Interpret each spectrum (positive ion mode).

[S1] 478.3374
85.0289 / 1.5; 95.0860 / 1.0; 102.0552 / 1.9; 104.0708 / 1.4; 127.0390 / 1.0; 145.0497 / 1.0; 206.1021 / 2.5; 224.1124 / 5.0 C8H18NO6+;
280.2632 / 8.0 C18H34NO+; 298.2737 / 13.2 C18H36NO2+; 316.2842 / 100.0 C18H38NO3+; 340.2839 / 1.8; 358.2949 / 5.3 C20H40NO4+; 442.3169 / 2.7; 460.3266 / 4.3 C24H46NO7+ loss of H2O; 478.3374 / 60.5 precursor
Annotation: Ion formula C24H48NO8+; adduct and structure open. Class: Sphingolipids. Estimated probability 0.96. Elutes at 6.7 min.

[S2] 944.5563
71.0498 / 20.0 C4H7O+; 83.0497 / 9.9; 85.0289 / 72.9 C4H5O2+; 95.0859 / 12.2; 109.1015 / 12.3 C8H13+; 111.0443 / 25.0 C6H7O2+; 127.0392 / 9.8 C6H7O3+; 129.0547 / 59.5 C6H9O3+;
141.0182 / 30.0 C6H5O4+; 145.0497 / 12.7 C6H9O4+; 147.0651 / 42.6 C6H11O4+; 149.1325 / 9.6; 159.0288 / 15.4 C6H7O5+; 163.0601 / 28.6 C6H11O5+; 177.1637 / 22.9 C13H21+; 189.1635 / 9.2;
191.1794 / 14.8 C14H23+; 203.1792 / 13.8 C15H23+; 205.1950 / 23.0 C15H25+; 217.1951 / 16.6 C16H25+; 233.1899 / 9.8 C16H25O+; 255.0863 / 9.3 C12H15O6+; 275.2370 / 8.2 C19H31O+; 287.0757 / 9.5 C12H15O8+;
305.0860 / 12.4 C12H17O9+; 309.1182 / 10.9 C12H21O9+; 407.3670 / 37.9 C30H47+; 425.3774 / 100.0 C30H49O+
Annotation: Level 2: C48H78O17 | [M+NH4]+ | CC1OC(OC2C(OC3C(OC4CCC5(C)C(CCC6(C)C5CC=C5C7CC(C)(C)CC(O)C7(C)CCC56C)C4(C)C)OC(C(=O)O)C(O)C3O)OC(CO)C(O)C2O)C(O)C(O)C1O Stereochemistry is not determined. Elutes at 6.9 min.

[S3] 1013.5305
71.0497 / 6.8 C4H7O+; 85.0289 / 25.6 C4H5O2+; 89.0238 / 9.2 C3H5O3+; 95.0859 / 7.9 C7H11+; 109.1015 / 11.0 C8H13+; 111.0444 / 6.2 C6H7O2+; 129.0547 / 13.7 C6H9O3+; 141.0181 / 19.6 C6H5O4+;
147.0651 / 7.6 C6H11O4+; 149.1326 / 7.2 C11H17+; 163.0600 / 7.2 C6H11O5+; 163.1482 / 6.8 C12H19+; 177.1635 / 8.9 C13H21+; 189.1636 / 10.9 C14H21+; 201.1636 / 8.9 C15H21+; 203.1793 / 17.7 C15H23+;
207.1743 / 8.4 C14H23O+; 215.1794 / 6.3 C16H23+; 217.1949 / 16.6 C16H25+; 229.1947 / 7.4 C17H25+; 317.2105 / 6.8 C20H29O3+; 365.3200 / 8.0 C27H41+; 405.3513 / 25.5 C30H45+; 423.3618 / 100.0 C30H47O+;
481.3668 / 8.6 C32H49O3+; 493.3673 / 15.7 C33H49O3+; 511.3785 / 12.2 C33H51O4+; 581.3828 / 9.9 C36H53O6+
Annotation: Ion formula C51H81O20+; adduct and structure open. Estimated probability 0.93. Elutes at 6.8 min.
Possible structures for C51H80O20 [M+H]+ (probability): CC1OC(OC2C(OC3C(OC4CCC5(C)C(CCC6(C)C5CC=C5C7CC(C)(C)CC(OC=CC(=O)O)C7(C)CCC56C)C4(C)CO)OC(C(=O)O)C(O)C3O)OC(CO)C(O)C2O)C(O)C(O)C1O (0.20) | not listed (0.80)

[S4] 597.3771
95.0859 / 50.7 C7H11+; 107.0858 / 23.3 C8H11+; 109.1014 / 40.6 C8H13+; 119.0858 / 17.1 C9H11+; 121.1013 / 32.8 C9H13+; 133.1012 / 30.8 C10H13+; 135.1167 / 53.0 C10H15+; 147.1167 / 24.4 C11H15+;
149.1324 / 60.4 C11H17+; 161.1324 / 39.2 C12H17+; 163.1482 / 18.4 C12H19+; 173.1325 / 24.0 C13H17+; 175.1481 / 40.2 C13H19+; 177.1636 / 31.7 C13H21+; 187.1481 / 25.3 C14H19+; 189.1637 / 43.7 C14H21+;
201.1636 / 36.6 C15H21+; 203.1793 / 26.6 C15H23+; 213.1638 / 17.1 C16H21+; 215.1794 / 29.9 C16H23+; 219.1743 / 47.9 C15H23O+; 227.1791 / 28.2 C17H23+; 245.1899 / 100.0 C17H25O+; 273.2208 / 26.7;
285.2212 / 27.8; 421.3463 / 90.4 C30H45O+; 579.3681 / 26.1 C36H51O6+ loss of H2O; 597.3779 / 72.8 precursor
Annotation: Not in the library, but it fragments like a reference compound (CC(=O)OCC1(C)C(OC(C)=O)CCC2(C)CC3CCC4=C(CC(=O)C5C4(C)CCC(OC(C)=O)C5(C)C)CC3(C)CC21) offset by -2.0157 = -H2. Formula C36H52O7, [M+H]+. The formula is firmer than the structure. Elutes at 7.0 min.

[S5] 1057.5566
85.0289 / 17.1 C4H5O2+; 95.0857 / 6.2 C7H11+; 97.0288 / 6.8 C5H5O2+; 109.1015 / 10.6 C8H13+; 111.0443 / 3.6; 115.0391 / 9.3 C5H7O3+; 129.0547 / 8.3 C6H9O3+; 133.0492 / 5.4 C5H9O4+;
141.0181 / 12.5 C6H5O4+; 147.0650 / 3.5; 159.0285 / 3.8; 163.0602 / 5.9 C6H11O5+; 163.1480 / 3.5; 177.1636 / 6.9 C13H21+; 189.1639 / 6.3 C14H21+; 191.1790 / 3.7;
201.1634 / 9.8 C15H21+; 203.1791 / 12.9 C15H23+; 215.1796 / 5.7 C16H23+; 217.1947 / 11.1 C16H25+; 229.1950 / 4.5 C17H25+; 243.2105 / 4.4 C18H27+; 269.2249 / 4.6; 365.3216 / 6.1 C27H41+;
405.3513 / 26.0 C30H45+; 423.3618 / 100.0 C30H47O+; 581.3834 / 8.1; 599.3925 / 6.3 C36H55O7+
Annotation: Ion formula C53H85O21+; adduct and structure open. Estimated probability 0.94. Elutes at 6.6 min.

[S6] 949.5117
95.0858 / 1.1 C7H11+; 119.0103 / 0.9 C5H4NaO2+; 137.0204 / 1.4 C5H6NaO3+; 185.0417 / 0.7 C6H10NaO5+; 217.0318 / 0.8 C6H10NaO7+; 281.0629 / 0.8 C11H14NaO7+; 299.0744 / 2.3 C11H16NaO8+; 331.0996 / 10.9 C12H20NaO9+;
349.1107 / 0.9 C12H22NaO10+; 361.0729 / 0.7 C12H18NaO11+; 379.0834 / 2.7 C12H20NaO12+; 391.1213 / 6.1 C14H24NaO11+; 415.1202 / 11.6 C16H24NaO11+; 427.1205 / 3.6 C17H24NaO11+; 445.1316 / 13.7 C17H26NaO12+; 463.1405 / 4.8;
489.1214 / 4.7; 507.1319 / 54.1; 525.1428 / 15.5; 815.4884 / 2.9 C44H72NaO12+; 949.5125 / 100.0 precursor
Annotation: C48H78O17, [M+Na]+: CC1OC(OC2C(OC3C(OC4CCC5(C)C(CCC6(C)C5CC=C5C7CC(C)(C)CC(O)C7(C)CCC56C)C4(C)C)OC(C(=O)O)C(O)C3O)OC(CO)C(O)C2O)C(O)C(O)C1O or an isomer (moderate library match). (Lipids and lipid-like molecules / Prenol lipids). Elutes at 6.9 min.

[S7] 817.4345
76.0629 / 5.0; 99.0449 / 5.5 C5H7O2+; 180.8986 / 5.7; 299.0767 / 6.0 C13H15O8+; 361.0731 / 25.9 C12H18NaO11+; 817.4340 / 100.0 precursor
Annotation: Ion formula C42H66NaO14+; adduct and structure open. Estimated probability 0.96. Elutes at 6.9 min.
Possible structures for C42H66O14 [M+Na]+ (probability): CC1(C)CC(=O)C2(C)CCC3(C)C(=CCC4C5(C)CCC(OC6OC(C(=O)O)C(O)C(O)C6OC6OC(CO)C(O)C(O)C6O)C(C)(CO)C5CCC43C)C2C1 (0.17) | CC1(C)CCC2(C(=O)OC3OC(C(=O)O)C(O)C(O)C3OC3OC(CO)C(O)C(O)C3O)CCC3(C)C(=CCC4C5(C)CCC(O)C(C)(C)C5CCC43C)C2C1 (0.07) | not listed (0.76)

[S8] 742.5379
55.0553 / 2.1; 67.0549 / 5.7 C5H7+; 69.0705 / 5.2 C5H9+; 72.0814 / 5.1 C4H10N+; 79.0549 / 2.6; 81.0705 / 11.6 C6H9+; 83.0862 / 4.7 C6H11+; 93.0703 / 2.4;
95.0860 / 11.7 C7H11+; 97.1017 / 4.0 C7H13+; 107.0859 / 2.1; 109.1015 / 6.9 C8H13+; 119.0850 / 2.2; 121.1017 / 4.3 C9H13+; 123.1170 / 3.7; 135.1171 / 5.3 C10H15+;
149.1330 / 3.1; 263.2355 / 3.5; 265.2535 / 4.7 C18H33O+; 291.2266 / 2.1; 304.2645 / 2.2; 306.2793 / 18.9 C20H36NO+; 307.2825 / 4.5; 308.2945 / 24.4 C20H38NO+;
337.2736 / 7.0 C21H37O3+; 339.2872 / 3.5; 482.2590 / 1.9; 601.5187 / 100.0 C39H69O4+
Annotation: Fragments are those of a phosphatidylethanolamine. Mass fits PE 36:3, C41H76NO8P, as [M+H]+. Sum composition; the individual chains are not resolved. Elutes at 7.4 min.

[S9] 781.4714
111.0444 / 11.1 C6H7O2+; 129.0547 / 10.7 C6H9O3+; 141.0182 / 23.2 C6H5O4+; 147.0651 / 7.0 C6H11O4+; 159.0288 / 9.3 C6H7O5+; 163.1480 / 6.5 C12H19+; 177.1638 / 7.7 C13H21+; 189.1638 / 8.6 C14H21+;
195.1743 / 5.8 C13H23O+; 201.1639 / 6.1 C15H21+; 203.1795 / 18.4 C15H23+; 207.1742 / 7.2 C14H23O+; 215.1792 / 7.1 C16H23+; 217.1949 / 13.5 C16H25+; 219.1740 / 8.2 C15H23O+; 221.1900 / 9.0 C15H25O+;
229.1949 / 6.0 C17H25+; 233.1900 / 9.0 C16H25O+; 247.2055 / 10.7 C17H27O+; 269.0648 / 5.7 C12H13O7+; 287.0760 / 7.1 C12H15O8+; 305.0865 / 23.8 C12H17O9+; 383.3304 / 8.5 C27H43O+; 405.3516 / 16.1 C30H45+;
423.3619 / 100.0 C30H47O+; 441.3726 / 91.0 C30H49O2+; 581.3836 / 8.3; 599.3936 / 16.5 C36H55O7+
Annotation: Likely formula C42H68O13 ([M+H]+, ion C42H69O13+). Class: Prenol lipids. Estimated probability 0.98. Elutes at 6.7 min.

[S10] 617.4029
95.0860 / 45.6 C7H11+; 107.0859 / 29.7 C8H11+; 109.1015 / 62.7 C8H13+; 121.1010 / 34.9 C9H13+; 123.1168 / 29.1 C9H15+; 133.1010 / 31.5 C10H13+; 135.1169 / 38.2 C10H15+; 141.0182 / 29.2 C6H5O4+;
147.1167 / 27.8 C11H15+; 149.1324 / 41.8 C11H17+; 159.0290 / 32.2 C6H7O5+; 161.1322 / 33.1 C12H17+; 163.1477 / 34.6 C12H19+; 175.1480 / 41.3 C13H19+; 177.1634 / 46.8 C13H21+; 189.1639 / 50.6 C14H21+;
191.1790 / 23.4 C14H23+; 201.1635 / 47.0 C15H21+; 203.1794 / 88.4 C15H23+; 215.1797 / 31.9 C16H23+; 217.1947 / 47.7 C16H25+; 219.1742 / 29.7 C15H23O+; 229.1951 / 39.3 C17H25+; 247.2048 / 31.2 C17H27O+;
405.3524 / 35.4 C30H45+; 423.3620 / 100.0 C30H47O+; 441.3752 / 25.9; 599.3950 / 26.3 C36H55O7+ loss of H2O
Annotation: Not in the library, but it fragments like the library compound (CC(=O)OCC1(C)C(OC(C)=O)CCC2(C)CC3CCC4=C(CC(=O)C5C4(C)CCC(OC(C)=O)C5(C)C)CC3(C)CC21) offset by +18.0106 = +H2O. Ion formula C36H57O8+. Likely change: water added: a hydrated form, or a less dehydrated ion of the same compound. Treat the relationship as a lead only. Elutes at 7.0 min.

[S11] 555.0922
53.9545 / 1.4; 155.0103 / 7.1; 215.0702 / 31.9; 243.0650 / 25.9 C14H11O4+; 271.0598 / 34.1 C15H11O5+; 276.7838 / 2.0; 285.0391 / 100.0 C15H9O6+; 313.2744 / 6.5;
388.2874 / 2.0; 478.5136 / 2.2
Annotation: Likely formula C30H18O11 ([M+H]+, ion C30H19O11+). Estimated probability 0.93. Elutes at 7.1 min.
Possible structures for C30H18O11 [M+H]+ (probability): O=c1c(-c2ccc(Oc3cc(-c4coc5cc(O)cc(O)c5c4=O)ccc3O)c(O)c2)coc2cc(O)cc(O)c12 (in silico) (0.13) | O=c1cc(-c2ccc(O)c(Oc3c(O)cc4oc(-c5ccc(O)cc5)cc(=O)c4c3O)c2)oc2cc(O)cc(O)c12 (0.08) | not listed (0.79)

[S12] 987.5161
71.0498 / 11.5 C4H7O+; 83.0498 / 4.5 C5H7O+; 85.0289 / 28.2 C4H5O2+; 99.0806 / 16.3 C6H11O+; 109.1015 / 6.9 C8H13+; 111.0442 / 5.7 C6H7O2+; 129.0547 / 17.0 C6H9O3+; 135.1169 / 5.9 C10H15+;
141.0181 / 28.5 C6H5O4+; 145.0496 / 5.7 C6H9O4+; 147.0650 / 10.4 C6H11O4+; 159.0287 / 7.4 C6H7O5+; 163.0602 / 5.1 C6H11O5+; 177.1638 / 4.8 C13H21+; 189.1640 / 6.3 C14H21+; 201.1637 / 5.5 C15H21+;
233.1533 / 4.4 C15H21O2+; 259.1696 / 8.4 C17H23O2+; 273.1829 / 5.5; 287.2011 / 6.8 C19H27O2+; 299.1991 / 5.3 C20H27O2+; 323.2729 / 4.9 C24H35+; 395.2956 / 13.1 C27H39O2+; 423.3258 / 9.2 C29H43O2+;
435.3259 / 91.8 C30H43O2+; 453.3362 / 100.0 C30H45O3+; 467.3533 / 16.5 C31H47O3+; 611.3569 / 11.6 C36H51O8+
Annotation: Likely formula C49H78O20 ([M+H]+, ion C49H79O20+). Class: Organooxygen compounds. Estimated probability 0.98. Elutes at 7.1 min.

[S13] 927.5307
71.0498 / 24.9 C4H7O+; 83.0497 / 12.8 C5H7O+; 85.0289 / 100.0 C4H5O2+; 91.0393 / 11.2 C3H7O3+; 95.0860 / 10.2 C7H11+; 97.0288 / 8.4 C5H5O2+; 109.1017 / 10.0 C8H13+; 111.0445 / 27.0 C6H7O2+;
127.0390 / 17.1 C6H7O3+; 129.0549 / 63.0 C6H9O3+; 141.0183 / 41.9 C6H5O4+; 145.0493 / 22.1 C6H9O4+; 147.0651 / 41.5 C6H11O4+; 149.1329 / 8.0 C11H17+; 159.0291 / 24.0 C6H7O5+; 163.0602 / 40.2 C6H11O5+;
177.1640 / 17.0 C13H21+; 189.1636 / 10.4 C14H21+; 191.1793 / 17.1 C14H23+; 203.1789 / 14.9 C15H23+; 205.1951 / 16.4 C15H25+; 217.1946 / 14.8 C16H25+; 255.0872 / 9.6 C12H15O6+; 287.0776 / 10.5 C12H15O8+;
305.0871 / 17.3 C12H17O9+; 309.1167 / 9.9 C12H21O9+; 407.3672 / 43.2 C30H47+; 425.3775 / 78.7 C30H49O+
Annotation: [M+H]+ of C48H78O17: CC1OC(OC2C(OC3C(OC4CCC5(C)C(CCC6(C)C5CC=C5C7CC(C)(C)CC(O)C7(C)CCC56C)C4(C)C)OC(C(=O)O)C(O)C3O)OC(CO)C(O)C2O)C(O)C(O)C1O, or an isomer much like it. Class: Organooxygen compounds. Estimated probability 0.91. Elutes at 6.9 min.
Possible structures for C48H78O17 [M+H]+ (probability): CC1OC(OC2C(OC3C(OC4CCC5(C)C(CCC6(C)C5CC=C5C7CC(C)(C)CC(O)C7(C)CCC56C)C4(C)C)OC(C(=O)O)C(O)C3O)OC(CO)C(O)C2O)C(O)C(O)C1O (0.26) | not listed (0.74)

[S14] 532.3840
60.0452 / 53.8 C2H6NO+; 69.0342 / 1.9; 81.0340 / 1.7; 81.0707 / 1.8; 85.0289 / 10.5 C4H5O2+; 95.0861 / 4.2 C7H11+; 97.0288 / 5.0 C5H5O2+; 102.0550 / 2.5;
109.1016 / 1.8; 116.1071 / 41.0 C6H14NO+; 127.0391 / 5.2 C6H7O3+; 135.1176 / 1.9; 145.0496 / 4.2 C6H9O4+; 222.0976 / 11.5 C8H16NO6+; 251.2371 / 2.0; 262.2518 / 4.9 C18H32N+;
278.1601 / 8.2 C12H24NO6+; 280.2633 / 31.8 C18H34NO+; 298.2740 / 50.4 C18H36NO2+; 322.2740 / 2.2; 340.2850 / 3.3; 352.3219 / 5.7 C22H42NO2+; 370.3312 / 100.0 C22H44NO3+; 424.3063 / 2.3;
442.3168 / 4.2 C24H44NO6+ loss of C4H10O2; 460.3257 / 13.3 C24H46NO7+ loss of C4H8O; 514.3729 / 1.9; 532.3845 / 55.9 precursor
Annotation: Ion formula probably C28H54NO8+. Estimated probability 0.81. Elutes at 7.5 min.

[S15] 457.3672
95.0860 / 27.1 C7H11+; 107.0861 / 16.3 C8H11+; 109.1014 / 27.2 C8H13+; 121.1015 / 14.6 C9H13+; 123.1169 / 12.5 C9H15+; 133.1011 / 15.6 C10H13+; 135.1167 / 12.5 C10H15+; 147.1167 / 15.3 C11H15+;
149.1324 / 16.0 C11H17+; 159.1170 / 19.7 C12H15+; 161.1324 / 18.8 C12H17+; 163.1485 / 14.4 C12H19+; 173.1324 / 13.6 C13H17+; 175.1478 / 25.8 C13H19+; 177.1636 / 19.2 C13H21+; 187.1481 / 20.3 C14H19+;
189.1637 / 29.7 C14H21+; 191.1798 / 12.4 C14H23+; 201.1632 / 37.5 C15H21+; 203.1793 / 36.5 C15H23+; 205.1584 / 11.2 C14H21O+; 215.1797 / 29.8 C16H23+; 219.1741 / 25.7 C15H23O+; 233.1902 / 18.9 C16H25O+;
403.3350 / 14.3 C30H43+ loss of 3 H2O; 421.3463 / 99.6 C30H45O+ loss of 2 H2O; 439.3568 / 40.2 C30H47O2+ loss of H2O; 457.3676 / 100.0 precursor
Annotation: Ion formula C30H49O3+; adduct and structure open. Estimated probability 1.00. Elutes at 6.6 min.

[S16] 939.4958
77.8819 / 4.0; 85.0290 / 13.3 C4H5O2+; 97.8977 / 4.3; 129.0548 / 10.5 C6H9O3+; 141.0189 / 11.0 C6H5O4+; 141.0704 / 4.5 C11H9+; 177.1275 / 6.1 C12H17O+; 191.1421 / 7.7 C13H19O+;
203.1437 / 7.8 C14H19O+; 203.1791 / 6.3 C15H23+; 203.2575 / 5.0; 321.7399 / 5.4; 419.3278 / 33.4; 423.3621 / 8.0 C30H47O+; 437.3418 / 100.0 C30H45O2+; 595.3611 / 10.2 C36H51O7+;
613.3625 / 5.7; 746.1504 / 7.0
Annotation: Ion formula C48H75O18+; adduct and structure open. Estimated probability 0.98. Elutes at 6.8 min.

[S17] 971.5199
71.0498 / 8.1 C4H7O+; 85.0289 / 24.6 C4H5O2+; 95.0859 / 6.5 C7H11+; 109.1014 / 6.6 C8H13+; 111.0443 / 5.1 C6H7O2+; 129.0547 / 14.1 C6H9O3+; 141.0182 / 25.7 C6H5O4+; 145.0495 / 4.5 C6H9O4+;
147.0651 / 7.3 C6H11O4+; 159.0288 / 9.3 C6H7O5+; 163.0600 / 7.2 C6H11O5+; 177.1638 / 9.1 C13H21+; 189.1638 / 9.3 C14H21+; 191.1792 / 4.8 C14H23+; 201.1636 / 9.0 C15H21+; 203.1794 / 16.3 C15H23+;
215.1794 / 5.6 C16H23+; 217.1948 / 10.6 C16H25+; 229.1950 / 5.8 C17H25+; 243.2105 / 6.4 C18H27+; 275.2007 / 4.8 C18H27O2+; 365.3201 / 7.9 C27H41+; 405.3514 / 28.2 C30H45+; 423.3619 / 100.0 C30H47O+;
451.3568 / 9.7 C31H47O2+; 469.3673 / 14.5 C31H49O3+; 581.3836 / 12.7 C36H53O6+; 599.3936 / 4.6 C36H55O7+
Annotation: Likely formula C49H78O19 ([M+H]+, ion C49H79O19+). Estimated probability 0.97. Elutes at 7.4 min.

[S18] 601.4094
95.0859 / 49.7 C7H11+; 107.0857 / 22.8 C8H11+; 109.1013 / 58.3 C8H13+; 119.0857 / 19.5 C9H11+; 121.1013 / 23.8 C9H13+; 123.1171 / 31.7 C9H15+; 133.1010 / 19.1 C10H13+; 135.1168 / 33.3 C10H15+;
137.1324 / 16.2 C10H17+; 147.1166 / 22.0 C11H15+; 149.1320 / 29.9 C11H17+; 161.1324 / 25.5 C12H17+; 163.1479 / 33.2 C12H19+; 175.1478 / 26.6 C13H19+; 177.1641 / 39.0 C13H21+; 187.1483 / 26.0 C14H19+;
189.1635 / 92.9 C14H21+; 191.1793 / 100.0 C14H23+; 201.1641 / 29.8 C15H21+; 203.1793 / 65.3 C15H23+; 205.1947 / 28.9 C15H25+; 215.1792 / 27.1 C16H23+; 217.1948 / 70.0 C16H25+; 229.1950 / 22.9 C17H25+;
271.2417 / 18.9 C20H31+; 297.2576 / 21.2 C22H33+; 407.3666 / 97.1 C30H47+; 601.4095 / 21.8 precursor
Annotation: Ion formula C36H57O7+; adduct and structure open. Class: Prenol lipids. Estimated probability 0.99. Elutes at 6.9 min.
Possible structures (probability): CC1(C)CCC2(C(=O)OC3OC(CO)C(O)C(O)C3O)CCC3(C)C(=CCC4C5(C)CCC(O)C(C)(C)C5CCC43C)C2C1 as [M+H-H2O]+ (0.26) | Vitalboside A, CC1(C)CCC2(C(=O)O)CCC3(C)C(=CCC4C5(C)CCC(OC6OC(CO)C(O)C(O)C6O)C(C)(C)C5CCC43C)C2C1 as [M+H-H2O]+ (0.03) | CC1(C)CCC2(C(=O)O)C(O)CC3(C)C(=CCC4C5(C)CCC(OC(=O)CC(C)(C)C(=O)O)C(C)(C)C5CCC43C)C2C1 as [M+H]+ (0.03) | not listed (0.68)

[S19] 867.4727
85.0288 / 10.3 C4H5O2+; 89.0239 / 11.6 C3H5O3+; 91.0396 / 8.8 C3H7O3+; 95.0858 / 7.3 C7H11+; 97.0288 / 6.8 C5H5O2+; 109.1015 / 15.6 C8H13+; 127.0390 / 7.3 C6H7O3+; 141.0182 / 42.1 C6H5O4+;
145.0496 / 12.6 C6H9O4+; 149.1324 / 9.7 C11H17+; 159.0287 / 11.1 C6H7O5+; 163.0598 / 16.9 C6H11O5+; 163.1481 / 7.5 C12H19+; 177.1637 / 13.3 C13H21+; 189.1644 / 13.0 C14H21+; 201.1640 / 10.5 C15H21+;
203.1797 / 19.5 C15H23+; 207.1742 / 10.2 C14H23O+; 215.1790 / 7.6 C16H23+; 217.1952 / 17.3 C16H25+; 229.1953 / 10.6 C17H25+; 317.2109 / 9.6 C20H29O3+; 365.3199 / 9.3 C27H41+; 405.3506 / 29.3 C30H45+;
423.3618 / 100.0 C30H47O+; 481.3688 / 6.6 C32H49O3+; 493.3681 / 17.9 C33H49O3+; 511.3782 / 10.2 C33H51O4+
Annotation: Ion formula C45H71O16+; adduct and structure open. Estimated probability 0.93. Elutes at 7.0 min.

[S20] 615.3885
95.0859 / 25.0 C7H11+; 107.0857 / 17.0 C8H11+; 109.1015 / 30.5 C8H13+; 121.1013 / 18.2 C9H13+; 133.1012 / 17.0 C10H13+; 135.1165 / 26.2 C10H15+; 147.1170 / 17.1 C11H15+; 149.1320 / 28.6 C11H17+;
159.0287 / 45.1; 159.1168 / 20.1 C12H15+; 161.1321 / 28.8 C12H17+; 163.1481 / 18.4 C12H19+; 175.1475 / 26.8 C13H19+; 177.1639 / 20.9 C13H21+; 187.1484 / 18.6 C14H19+; 189.1638 / 34.4 C14H21+;
201.1637 / 31.4 C15H21+; 203.1794 / 32.3 C15H23+; 215.1781 / 26.1; 219.1748 / 38.6 C15H23O+; 245.1897 / 57.0 C17H25O+; 271.2054 / 15.7 C19H27O+; 273.2211 / 16.6 C19H29O+; 285.2209 / 15.4;
421.3458 / 100.0 C30H45O+; 439.3565 / 52.4 C30H47O2+; 597.3784 / 36.2 C36H53O7+ loss of H2O; 615.3939 / 16.7 precursor
Annotation: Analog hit: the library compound | CC(=O)OCC1(C)C(OC(C)=O)CCC2(C)CC3CCC4=C(CC(=O)C5C4(C)CCC(OC(C)=O)C5(C)C)CC3(C)CC21 | [M+H]+ | delta +15.9949 | +O. Ion C36H55O8+, neutral C36H54O8. The formula is firmer than the structure. Elutes at 7.1 min.

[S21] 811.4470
85.0289 / 11.8 C4H5O2+; 91.0394 / 9.1 C3H7O3+; 95.0859 / 7.8 C7H11+; 97.0288 / 8.8 C5H5O2+; 109.1016 / 10.9 C8H13+; 127.0388 / 8.7 C6H7O3+; 135.1170 / 8.9 C10H15+; 141.0182 / 55.6 C6H5O4+;
145.0492 / 12.7 C6H9O4+; 149.1327 / 6.5 C11H17+; 159.0286 / 9.8 C6H7O5+; 163.0603 / 18.9 C6H11O5+; 175.1489 / 5.2 C13H19+; 177.1638 / 6.5 C13H21+; 187.1485 / 5.2 C14H19+; 189.1639 / 7.2 C14H21+;
201.1640 / 6.8 C15H21+; 207.1739 / 7.8 C14H23O+; 219.1738 / 9.0 C15H23O+; 231.1738 / 7.0 C16H23O+; 261.1842 / 20.4 C17H25O2+; 289.2159 / 6.4 C19H29O2+; 301.2158 / 6.7 C20H29O2+; 343.2632 / 5.4 C23H35O2+;
397.3095 / 8.5 C27H41O2+; 419.3319 / 12.9 C30H43O+; 437.3412 / 77.2 C30H45O2+; 455.3522 / 100.0 C30H47O3+
Annotation: Likely formula C42H66O15 ([M+H]+, ion C42H67O15+). Estimated probability 0.81. Elutes at 6.8 min.
Possible structures for C42H66O15 [M+H]+ (probability): Azukisaponin III, CC1(C(=O)O)CCC2(C)CCC3(C)C(=CCC4C5(C)CCC(OC6OC(C(=O)O)C(O)C(O)C6OC6OC(CO)C(O)C(O)C6O)C(C)(CO)C5CCC43C)C2C1 (0.12) | not listed (0.88)

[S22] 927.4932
73.0289 / 5.3 C3H5O2+; 97.0287 / 12.3 C5H5O2+; 109.1013 / 6.6 C8H13+; 141.0183 / 24.0 C6H5O4+; 145.0492 / 5.2 C6H9O4+; 149.1326 / 6.8 C11H17+; 159.0287 / 11.2 C6H7O5+; 163.0598 / 16.0 C6H11O5+;
175.1485 / 7.1 C13H19+; 177.1633 / 5.1 C13H21+; 189.1642 / 6.4 C14H21+; 201.1638 / 8.6 C15H21+; 203.1792 / 8.3 C15H23+; 207.1742 / 8.3 C14H23O+; 215.1791 / 6.6 C16H23+; 219.1742 / 14.2 C15H23O+;
233.1896 / 6.0 C16H25O+; 245.1892 / 21.9 C17H25O+; 259.2052 / 6.7 C18H27O+; 273.2216 / 10.4 C19H29O+; 313.2531 / 6.0 C22H33O+; 381.3158 / 11.8 C27H41O+; 403.3351 / 5.3 C30H43+; 421.3454 / 72.6 C30H45O+;
439.3564 / 100.0 C30H47O2+; 597.3788 / 11.4 C36H53O7+; 746.1513 / 5.3; 891.5645 / 5.8
Annotation: Likely formula C47H74O18 ([M+H]+, ion C47H75O18+). Estimated probability 0.91. Elutes at 7.0 min.

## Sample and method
Organism: Phaseolus vulgaris
Acquired on: Orbitrap Fusion
Setting: botanical garden, adult live plants
Study: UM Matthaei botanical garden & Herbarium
